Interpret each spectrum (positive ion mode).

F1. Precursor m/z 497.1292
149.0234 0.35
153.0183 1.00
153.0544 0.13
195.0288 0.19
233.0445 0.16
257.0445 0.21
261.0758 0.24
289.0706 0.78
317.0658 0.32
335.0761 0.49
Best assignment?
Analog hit: Taxifolin 7-glucoside | O=C1c2c(O)cc(OC3OC(CO)C(O)C(O)C3O)cc2OC(c2ccc(O)c(O)c2)C1O | [M+H]+ | delta +30.0106 | +CH2O. (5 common, 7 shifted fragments) Likely C22H24O13, observed as [M+H]+. The scaffold is a hypothesis. Elutes at 1.8 min.
Fragment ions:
335.0761 C16H15O8+
317.0658 C16H13O7+
289.0706 C15H13O6+
261.0758 C14H13O5+
195.0288 C9H7O5+
153.0544 C8H9O3+
153.0183 C7H5O4+
149.0234 C8H5O3+

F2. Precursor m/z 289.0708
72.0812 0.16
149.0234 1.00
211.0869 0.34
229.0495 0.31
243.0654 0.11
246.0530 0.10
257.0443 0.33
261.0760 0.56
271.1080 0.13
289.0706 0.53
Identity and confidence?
Ion formula C15H13O6+; adduct and structure open. Elutes at 1.8 min.
Fragment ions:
289.0706 C15H13O6+ precursor
261.0760 C14H13O5+ (loss of CO)
257.0443 C14H9O5+ (loss of CH4O)
243.0654 C14H11O4+ (loss of CH2O2)
229.0495 C13H9O4+ (loss of C2H4O2)
149.0234 C8H5O3+

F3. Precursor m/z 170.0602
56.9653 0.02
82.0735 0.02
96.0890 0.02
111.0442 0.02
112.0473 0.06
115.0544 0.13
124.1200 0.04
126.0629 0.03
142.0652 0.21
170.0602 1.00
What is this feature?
C11H8NO+; most likely C11H7NO as [M+H]+. No structure assigned. Elutes at 2.0 min.
Fragment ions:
170.0602 C11H8NO+ precursor
142.0652 C10H8N+ (loss of CO)
115.0544 C9H7+ (loss of C2HNO)

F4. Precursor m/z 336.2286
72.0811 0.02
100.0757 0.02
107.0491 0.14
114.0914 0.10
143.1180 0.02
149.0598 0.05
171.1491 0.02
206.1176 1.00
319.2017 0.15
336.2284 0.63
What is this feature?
C18H30N3O3+; most likely C18H29N3O3 as [M+H]+. No structure assigned. Likely class: Phenols. Elutes at 2.0 min.
Fragment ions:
336.2284 C18H30N3O3+ precursor
319.2017 C18H27N2O3+ (loss of NH3)
206.1176 C12H16NO2+
149.0598 C9H9O2+
114.0914 C6H12NO+
107.0491 C7H7O+
Possible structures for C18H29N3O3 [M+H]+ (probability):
CC(=O)NCCCCNCCCNC(=O)CCc1ccc(O)cc1 (in silico) (0.22)
not listed (0.78)

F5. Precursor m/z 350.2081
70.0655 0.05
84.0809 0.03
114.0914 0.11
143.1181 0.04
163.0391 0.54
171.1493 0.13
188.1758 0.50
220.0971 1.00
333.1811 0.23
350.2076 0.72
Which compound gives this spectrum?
C18H28N3O4+; most likely C18H27N3O4 as [M+H]+. No structure assigned. Likely class: Phenols. Elutes at 2.1 min.
Fragment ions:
350.2076 C18H28N3O4+ precursor
333.1811 C18H25N2O4+ (loss of NH3)
220.0971 C12H14NO3+
188.1758 C9H22N3O+
171.1493 C9H19N2O+
163.0391 C9H7O3+
114.0914 C6H12NO+
70.0655 C4H8N+
Possible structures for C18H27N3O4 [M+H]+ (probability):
CC(=O)NCCCCNCCCNC(=O)C=Cc1ccc(O)c(O)c1 (in silico) (0.14)
CC(=O)NCCCNCCCCNC(=O)C=Cc1ccc(O)c(O)c1 (in silico) (0.09)
not listed (0.77)

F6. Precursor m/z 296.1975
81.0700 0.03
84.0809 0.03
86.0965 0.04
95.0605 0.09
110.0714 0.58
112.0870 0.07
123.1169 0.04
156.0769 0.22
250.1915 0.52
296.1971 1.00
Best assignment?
C15H26N3O3+; most likely C15H25N3O3 as [M+H]+. No structure assigned. Likely class: Carboxylic acids and derivatives. Elutes at 2.1 min.
Fragment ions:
296.1971 C15H26N3O3+ precursor
250.1915 C14H24N3O+ (loss of CH2O2)
156.0769 C6H10N3O2+
112.0870 C5H10N3+
110.0714 C5H8N3+
95.0605 C5H7N2+
86.0965 C5H12N+
84.0809 C5H10N+
81.0700 C6H9+
Possible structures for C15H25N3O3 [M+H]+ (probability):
3-(1H-imidazol-5-yl)-2-(nonanoylamino)propanoic acid, CCCCCCCCC(=O)NC(Cc1cnc[nH]1)C(=O)O (in silico) (0.08)
CC(C)CCCCCC(=O)NC(Cc1cnc[nH]1)C(=O)O (in silico) (0.04)
His-C9:0, CCCCCCCCC(=O)NC(Cc1ncc[nH]1)C(=O)O (0.03)
not listed (0.85)

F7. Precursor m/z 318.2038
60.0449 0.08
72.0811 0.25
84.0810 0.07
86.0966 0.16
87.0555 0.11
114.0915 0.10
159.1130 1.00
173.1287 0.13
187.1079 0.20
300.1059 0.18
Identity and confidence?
C14H28N3O5+; most likely C14H27N3O5 as [M+H]+. No structure assigned. Likely class: Carboxylic acids and derivatives. Elutes at 2.1 min.
Fragment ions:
187.1079 C8H15N2O3+
173.1287 C8H17N2O2+
159.1130 C7H15N2O2+
114.0915 C6H12NO+
87.0555 C3H7N2O+
86.0966 C5H12N+
84.0810 C5H10N+
72.0811 C4H10N+
60.0449 C2H6NO+
Possible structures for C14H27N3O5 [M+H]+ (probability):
Ser-Val-Leu, CC(C)CC(NC(=O)C(NC(=O)C(N)CO)C(C)C)C(=O)O (0.15)
Ser-Val-Ile, CCC(C)C(NC(=O)C(NC(=O)C(N)CO)C(C)C)C(=O)O (0.12)
not listed (0.73)

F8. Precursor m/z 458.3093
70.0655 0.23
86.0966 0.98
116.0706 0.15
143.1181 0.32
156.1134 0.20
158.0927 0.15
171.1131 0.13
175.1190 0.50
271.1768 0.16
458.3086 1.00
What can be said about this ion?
Level 3: related to the [M+H]+ ion of leucylleucylarginine, CC(C)CC(N)C(=O)NC(CC(C)C)C(=O)NC(CCCN=C(N)N)C(=O)O, with +C2H3NO (+57.0215 Da). (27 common, 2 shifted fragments) Likely C20H39N7O5, observed as [M+H]+. The scaffold is a hypothesis. Elutes at 2.1 min.
Fragment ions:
458.3086 C20H40N7O5+ precursor
271.1768 C12H23N4O3+
175.1190 C6H15N4O2+
171.1131 C8H15N2O2+
158.0927 C6H12N3O2+
156.1134 C7H14N3O+
143.1181 C7H15N2O+
116.0706 C5H10NO2+
86.0966 C5H12N+
70.0655 C4H8N+

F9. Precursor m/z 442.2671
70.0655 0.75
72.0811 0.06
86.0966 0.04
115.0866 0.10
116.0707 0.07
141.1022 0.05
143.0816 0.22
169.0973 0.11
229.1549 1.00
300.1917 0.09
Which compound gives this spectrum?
C20H36N5O6+; most likely C20H35N5O6 as [M+H]+. No structure assigned. Elutes at 2.1 min.
Fragment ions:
300.1917 C14H26N3O4+
229.1549 C11H21N2O3+
169.0973 C8H13N2O2+
143.0816 C6H11N2O2+
141.1022 C7H13N2O+
116.0707 C5H10NO2+
115.0866 C5H11N2O+
86.0966 C5H12N+
72.0811 C4H10N+
70.0655 C4H8N+
Possible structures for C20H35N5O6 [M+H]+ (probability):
CCC(C)C(NC(=O)C1CCCN1C(=O)C(NC(=O)C(N)CC(N)=O)C(C)C)C(=O)O (in silico) (0.10)
CC(C)CC(NC(=O)C1CCCN1C(=O)C(NC(=O)C(N)CC(N)=O)C(C)C)C(=O)O (in silico) (0.05)
not listed (0.85)

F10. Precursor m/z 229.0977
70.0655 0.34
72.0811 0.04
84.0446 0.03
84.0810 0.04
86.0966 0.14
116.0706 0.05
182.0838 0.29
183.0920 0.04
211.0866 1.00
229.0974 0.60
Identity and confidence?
Ion formula C13H13N2O2+; adduct and structure open. Elutes at 2.2 min.
Fragment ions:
229.0974 C13H13N2O2+ precursor
211.0866 C13H11N2O+ (loss of H2O)
182.0838 C12H10N2+•
70.0655 C4H8N+

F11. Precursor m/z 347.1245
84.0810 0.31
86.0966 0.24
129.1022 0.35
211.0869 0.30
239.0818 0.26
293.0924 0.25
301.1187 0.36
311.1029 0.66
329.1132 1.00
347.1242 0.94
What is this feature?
C17H19N2O6+; most likely C17H18N2O6 as [M+H]+. No structure assigned. Likely class: Harmala alkaloids. Elutes at 2.2 min.
Fragment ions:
347.1242 C17H19N2O6+ precursor
329.1132 C17H17N2O5+ (loss of H2O)
311.1029 C17H15N2O4+ (loss of 2 H2O)
301.1187 C16H17N2O4+ (loss of CH2O2)
293.0924 C17H13N2O3+ (loss of 3 H2O)
239.0818 C14H11N2O2+
211.0869 C13H11N2O+
129.1022 C6H13N2O+
86.0966 C5H12N+
84.0810 C5H10N+
Possible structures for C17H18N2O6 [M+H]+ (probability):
O=C(O)c1cc2c([nH]c3ccccc32)c(C(O)CC(O)C(O)CO)n1 (in silico) (0.13)
O=C(O)C(O)CC(O)C(O)C(O)c1nccc2c1[nH]c1ccccc12 (in silico) (0.04)
not listed (0.83)

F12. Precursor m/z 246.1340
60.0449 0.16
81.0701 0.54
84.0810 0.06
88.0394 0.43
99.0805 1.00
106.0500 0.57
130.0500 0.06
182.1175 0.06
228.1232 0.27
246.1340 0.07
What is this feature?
C11H20NO5+; most likely C11H19NO5 as [M+H]+. No structure assigned. Likely class: Carboxylic acids and derivatives. Elutes at 2.2 min.
Fragment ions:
246.1340 C11H20NO5+ precursor
228.1232 C11H18NO4+ (loss of H2O)
182.1175 C10H16NO2+ (loss of CH2O2 + H2O)
130.0500 C5H8NO3+
106.0500 C3H8NO3+
99.0805 C6H11O+
88.0394 C3H6NO2+
84.0810 C5H10N+
81.0701 C6H9+
60.0449 C2H6NO+
Possible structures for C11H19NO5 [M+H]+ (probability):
CC1CCCC(CC(=O)NC(CO)C(=O)O)O1 (in silico) (0.16)
not listed (0.84)

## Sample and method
Source given for the study: environmental samples
Mass spectrometer: Q Exactive
Study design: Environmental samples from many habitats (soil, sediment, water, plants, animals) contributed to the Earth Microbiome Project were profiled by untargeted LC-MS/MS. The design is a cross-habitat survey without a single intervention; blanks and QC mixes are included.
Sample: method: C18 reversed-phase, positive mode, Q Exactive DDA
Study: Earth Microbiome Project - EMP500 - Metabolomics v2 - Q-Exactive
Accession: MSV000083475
